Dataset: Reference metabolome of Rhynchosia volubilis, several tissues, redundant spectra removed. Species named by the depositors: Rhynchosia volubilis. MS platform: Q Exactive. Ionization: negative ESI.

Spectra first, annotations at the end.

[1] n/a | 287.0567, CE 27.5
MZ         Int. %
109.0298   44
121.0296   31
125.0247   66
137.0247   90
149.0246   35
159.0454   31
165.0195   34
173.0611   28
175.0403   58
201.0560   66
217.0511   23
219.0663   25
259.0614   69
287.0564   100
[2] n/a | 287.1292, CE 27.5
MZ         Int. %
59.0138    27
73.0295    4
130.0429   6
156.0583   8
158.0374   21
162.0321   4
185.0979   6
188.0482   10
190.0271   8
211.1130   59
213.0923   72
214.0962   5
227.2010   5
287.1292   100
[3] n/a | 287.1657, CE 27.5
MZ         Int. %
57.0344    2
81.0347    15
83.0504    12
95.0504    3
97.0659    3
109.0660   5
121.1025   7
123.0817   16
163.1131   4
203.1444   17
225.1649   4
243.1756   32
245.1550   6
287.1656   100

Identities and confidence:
1 (287.0567): The ion is C15H11O6-.
Assigned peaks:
m/z 109.0298 C6H5O2-
m/z 121.0296 C7H5O2-
m/z 125.0247 C6H5O3-
m/z 137.0247 C7H5O3-
m/z 149.0246 C8H5O3-
m/z 159.0454 C10H7O2-
m/z 165.0195 C8H5O4-
m/z 173.0611 C11H9O2-
m/z 175.0403 C10H7O3-
m/z 201.0560 C12H9O3-
m/z 217.0511 C12H9O4-
m/z 259.0614 C14H11O5-
m/z 287.0564 C15H11O6- (precursor)
2 (287.1292): The ion is C17H19O4-.
Assigned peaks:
m/z 59.0138 C2H3O2-
m/z 73.0295 C3H5O2-
m/z 156.0583 C11H8O-•
m/z 158.0374 C10H6O2-•
m/z 185.0979 C13H13O-
m/z 188.0482 C11H8O3-•
m/z 190.0271 C10H6O4-•
m/z 211.1130 C15H15O-
m/z 213.0923 C14H13O2-
m/z 287.1292 C17H19O4- (precursor)
3 (287.1657): Likely formula C18H24O3 ([M-H]-, ion C18H23O3-).
Assigned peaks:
m/z 57.0344 C3H5O-
m/z 81.0347 C5H5O-
m/z 83.0504 C5H7O-
m/z 95.0504 C6H7O-
m/z 97.0659 C6H9O-
m/z 109.0660 C7H9O-
m/z 121.1025 C9H13-
m/z 123.0817 C8H11O-
m/z 163.1131 C11H15O-
m/z 203.1444 C14H19O-
m/z 225.1649 C17H21-
m/z 243.1756 C17H23O-
m/z 245.1550 C16H21O2-
m/z 287.1656 C18H23O3- (precursor)
